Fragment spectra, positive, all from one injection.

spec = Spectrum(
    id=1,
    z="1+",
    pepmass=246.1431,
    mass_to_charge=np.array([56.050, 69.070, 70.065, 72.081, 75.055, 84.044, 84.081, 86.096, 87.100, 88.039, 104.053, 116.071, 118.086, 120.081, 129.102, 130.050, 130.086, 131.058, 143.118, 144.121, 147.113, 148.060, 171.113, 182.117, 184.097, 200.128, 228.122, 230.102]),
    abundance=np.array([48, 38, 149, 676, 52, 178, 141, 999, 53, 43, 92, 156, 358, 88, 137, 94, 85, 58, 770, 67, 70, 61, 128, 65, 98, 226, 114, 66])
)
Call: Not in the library, but it fragments like Gly-Ile (CCC(C)C(NC(=O)CN)C(=O)O) offset by +57.0215 = +C2H3NO. Ion C10H20N3O4+, neutral C10H19N3O4. Treat the relationship as a lead only. It comes off at 0.6 min.
Annotated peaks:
56.050 = C3H6N+
69.070 = C5H9+
70.065 = C4H8N+
72.081 = C4H10N+
75.055 = C2H7N2O+
84.044 = C4H6NO+
84.081 = C5H10N+
86.096 = C5H12N+
88.039 = C3H6NO2+
116.071 = C5H10NO2+
118.086 = C5H12NO2+
120.081 = C8H10N+
129.102 = C6H13N2O+
130.050 = C5H8NO3+
130.086 = C6H12NO2+
143.118 = C7H15N2O+
147.113 = C6H15N2O2+
171.113 = C8H15N2O2+

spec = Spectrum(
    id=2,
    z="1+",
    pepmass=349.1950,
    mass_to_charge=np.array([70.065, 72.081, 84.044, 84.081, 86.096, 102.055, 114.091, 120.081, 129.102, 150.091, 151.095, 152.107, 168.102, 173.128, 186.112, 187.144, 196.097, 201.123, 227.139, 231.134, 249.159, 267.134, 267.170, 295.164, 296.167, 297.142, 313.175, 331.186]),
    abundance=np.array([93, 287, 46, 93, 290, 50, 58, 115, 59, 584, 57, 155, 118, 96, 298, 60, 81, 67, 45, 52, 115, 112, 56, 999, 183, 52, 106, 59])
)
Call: Likely formula C15H28N2O7 ([M+H]+, ion C15H29N2O7+). Class: Carboxylic acids and derivatives. Estimated probability 0.93. It comes off at 0.6 min.
Annotated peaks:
70.065 = C4H8N+
72.081 = C4H10N+
84.044 = C4H6NO+
84.081 = C5H10N+
86.096 = C5H12N+
102.055 = C4H8NO2+
114.091 = C6H12NO+
120.081 = C8H10N+
129.102 = C6H13N2O+
150.091 = C9H12NO+
152.107 = C9H14NO+
168.102 = C9H14NO2+
173.128 = C8H17N2O2+
186.112 = C9H16NO3+
187.144 = C9H19N2O2+
201.123 = C9H17N2O3+
227.139 = C11H19N2O3+
231.134 = C10H19N2O4+
249.159 = C14H21N2O2+
267.134 = C13H19N2O4+
267.170 = C14H23N2O3+
295.164 = C15H23N2O4+
313.175 = C15H25N2O5+
331.186 = C15H27N2O6+

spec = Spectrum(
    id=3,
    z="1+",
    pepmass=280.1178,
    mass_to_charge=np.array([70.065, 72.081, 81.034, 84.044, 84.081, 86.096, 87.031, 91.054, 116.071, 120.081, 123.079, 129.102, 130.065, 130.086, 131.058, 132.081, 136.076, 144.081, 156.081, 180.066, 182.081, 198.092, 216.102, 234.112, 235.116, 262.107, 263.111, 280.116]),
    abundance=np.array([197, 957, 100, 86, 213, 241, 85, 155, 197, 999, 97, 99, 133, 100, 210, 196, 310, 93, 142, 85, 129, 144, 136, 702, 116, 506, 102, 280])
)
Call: The ion is C14H18NO5+. Class: Carboxylic acids and derivatives. Estimated probability 0.99. It comes off at 0.6 min.
Annotated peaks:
70.065 = C4H8N+
72.081 = C4H10N+
81.034 = C5H5O+
84.044 = C4H6NO+
84.081 = C5H10N+
86.096 = C5H12N+
91.054 = C7H7+
116.071 = C5H10NO2+
120.081 = C8H10N+
130.065 = C9H8N+
130.086 = C6H12NO2+
132.081 = C9H10N+
136.076 = C8H10NO+
144.081 = C10H10N+
156.081 = C11H10N+
180.066 = C9H10NO3+
182.081 = C9H12NO3+
198.092 = C13H12NO+
216.102 = C13H14NO2+
234.112 = C13H16NO3+
262.107 = C14H16NO4+
280.116 = C14H18NO5+ precursor

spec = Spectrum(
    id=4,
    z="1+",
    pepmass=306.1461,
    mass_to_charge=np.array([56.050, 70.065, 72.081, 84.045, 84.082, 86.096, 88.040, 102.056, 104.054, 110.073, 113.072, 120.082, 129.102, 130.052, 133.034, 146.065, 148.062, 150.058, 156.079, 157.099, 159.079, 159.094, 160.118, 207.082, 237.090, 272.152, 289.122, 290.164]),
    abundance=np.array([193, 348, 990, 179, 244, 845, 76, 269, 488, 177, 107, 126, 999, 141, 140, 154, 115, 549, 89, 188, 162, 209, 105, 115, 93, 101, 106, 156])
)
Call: Likely formula C12H23N3O4S ([M+H]+, ion C12H24N3O4S+). Class: Carboxylic acids and derivatives. Estimated probability 0.98. It comes off at 0.9 min.
Annotated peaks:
56.050 = C3H6N+
70.065 = C4H8N+
72.081 = C4H10N+
84.045 = C4H6NO+
84.082 = C5H10N+
86.096 = C5H12N+
88.040 = C3H6NO2+
104.054 = C4H10NS+
129.102 = C6H13N2O+
130.052 = C8H6N2+•
148.062 = C8H8N2O+•
150.058 = C5H12NO2S+
159.079 = C9H9N3+•
207.082 = C10H13N3S+•
237.090 = C8H17N2O4S+
289.122 = C12H21N2O4S+

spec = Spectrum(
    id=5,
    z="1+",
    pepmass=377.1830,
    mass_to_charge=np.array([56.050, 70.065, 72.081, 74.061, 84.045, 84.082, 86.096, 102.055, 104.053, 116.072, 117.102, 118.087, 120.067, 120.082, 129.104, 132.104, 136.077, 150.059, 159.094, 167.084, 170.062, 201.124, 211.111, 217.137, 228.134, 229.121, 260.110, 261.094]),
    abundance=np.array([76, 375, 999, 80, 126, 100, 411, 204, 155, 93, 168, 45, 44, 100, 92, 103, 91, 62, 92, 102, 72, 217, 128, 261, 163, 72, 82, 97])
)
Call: Likely formula C15H28N4O5S ([M+H]+, ion C15H29N4O5S+). Estimated probability 0.97. It comes off at 1.2 min.
Annotated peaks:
56.050 = C3H6N+
70.065 = C4H8N+
72.081 = C4H10N+
74.061 = C3H8NO+
84.045 = C4H6NO+
84.082 = C5H10N+
86.096 = C5H12N+
102.055 = C4H8NO2+
104.053 = C4H10NS+
117.102 = C5H13N2O+
118.087 = C5H12NO2+
150.059 = C5H12NO2S+
167.084 = C5H15N2O2S+
201.124 = C9H17N2O3+
211.111 = C7H19N2O3S+
217.137 = C10H21N2OS+
228.134 = C10H18N3O3+

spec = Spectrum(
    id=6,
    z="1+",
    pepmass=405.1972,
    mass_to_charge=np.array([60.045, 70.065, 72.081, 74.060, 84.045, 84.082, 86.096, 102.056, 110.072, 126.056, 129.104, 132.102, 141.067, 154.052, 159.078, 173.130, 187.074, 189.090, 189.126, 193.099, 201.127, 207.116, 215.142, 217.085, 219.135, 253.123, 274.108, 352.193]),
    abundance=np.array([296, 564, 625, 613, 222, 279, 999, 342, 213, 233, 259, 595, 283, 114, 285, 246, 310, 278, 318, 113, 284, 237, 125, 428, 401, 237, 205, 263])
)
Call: Likely formula C16H28N4O8 ([M+H]+, ion C16H29N4O8+). Class: Polypeptides. Estimated probability 0.98. It comes off at 1.2 min.
Annotated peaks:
60.045 = C2H6NO+
70.065 = C4H8N+
72.081 = C4H10N+
74.060 = C3H8NO+
84.045 = C4H6NO+
84.082 = C5H10N+
86.096 = C5H12N+
102.056 = C4H8NO2+
110.072 = C5H8N3+
132.102 = C6H14NO2+
154.052 = C10H6N2+•
159.078 = C9H9N3+•
187.074 = C10H9N3O+•
189.090 = C12H13O2+
201.127 = C14H17O+
217.085 = C13H13O3+
219.135 = C9H19N2O4+
253.123 = C15H15N3O+•
274.108 = C15H16NO4+

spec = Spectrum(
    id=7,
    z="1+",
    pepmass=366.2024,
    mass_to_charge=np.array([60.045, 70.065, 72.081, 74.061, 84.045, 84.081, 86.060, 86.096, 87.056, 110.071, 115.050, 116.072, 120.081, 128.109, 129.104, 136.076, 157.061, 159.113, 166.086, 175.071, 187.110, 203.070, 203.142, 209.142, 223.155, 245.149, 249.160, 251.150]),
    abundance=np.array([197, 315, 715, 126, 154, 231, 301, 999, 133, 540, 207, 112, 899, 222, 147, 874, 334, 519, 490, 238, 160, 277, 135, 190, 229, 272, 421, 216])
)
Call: Likely formula C18H27N3O5 ([M+H]+, ion C18H28N3O5+). Class: Polypeptides. Estimated probability 0.97. It comes off at 1.3 min.
Annotated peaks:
60.045 = C2H6NO+
70.065 = C4H8N+
72.081 = C4H10N+
74.061 = C3H8NO+
84.045 = C4H6NO+
84.081 = C5H10N+
86.060 = C4H8NO+
86.096 = C5H12N+
87.056 = C3H7N2O+
110.071 = C5H8N3+
115.050 = C4H7N2O2+
120.081 = C8H10N+
136.076 = C8H10NO+
157.061 = C6H9N2O3+
159.113 = C7H15N2O2+
166.086 = C9H12NO2+
175.071 = C6H11N2O4+
203.070 = C12H11O3+
203.142 = C14H19O+
209.142 = C12H19NO2+•
223.155 = C10H23O5+
245.149 = C11H21N2O4+
249.160 = C14H21N2O2+
251.150 = C14H21NO3+•

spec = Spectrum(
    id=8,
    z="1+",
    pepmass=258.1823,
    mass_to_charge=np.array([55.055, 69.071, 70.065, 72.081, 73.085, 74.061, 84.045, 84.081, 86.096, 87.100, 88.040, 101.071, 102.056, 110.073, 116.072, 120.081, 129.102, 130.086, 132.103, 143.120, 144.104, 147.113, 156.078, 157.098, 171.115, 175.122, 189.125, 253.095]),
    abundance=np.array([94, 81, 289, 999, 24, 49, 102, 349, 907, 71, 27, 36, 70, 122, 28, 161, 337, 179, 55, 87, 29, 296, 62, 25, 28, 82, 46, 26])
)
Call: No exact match. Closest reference: isoleucyl-lysine, CCC(C)C(N)C(=O)NC(CCCCN)C(=O)O ([M+H]+ 260.1969), shifted by -2.0157 (-H2). That gives C12H23N3O3 ([M+H]+). Treat the relationship as a lead only. It comes off at 1.4 min.
Annotated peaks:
55.055 = C4H7+
69.071 = C5H9+
70.065 = C4H8N+
72.081 = C4H10N+
74.061 = C3H8NO+
84.045 = C4H6NO+
84.081 = C5H10N+
86.096 = C5H12N+
88.040 = C3H6NO2+
101.071 = C4H9N2O+
102.056 = C4H8NO2+
120.081 = C8H10N+
129.102 = C6H13N2O+
130.086 = C6H12NO2+
147.113 = C6H15N2O2+
175.122 = C11H15N2+
189.125 = C8H17N2O3+

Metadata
Species: Mus musculus
Mass spectrometer: Q-Exactive
Preparation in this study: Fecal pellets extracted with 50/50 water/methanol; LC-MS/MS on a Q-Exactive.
This injection: latitude and longitude as deposited: 32.84 N, 117.26 W; material: feces; cage: 1; dose: 8 weeks; treatment: intermittent hypoxia (IHH); genotype: LDLR knockout; time: collection 7; extract: 50/50 water/methanol; medium: high-fat diet; setting: In chamber
Project: Mouse Fecal Metabolites
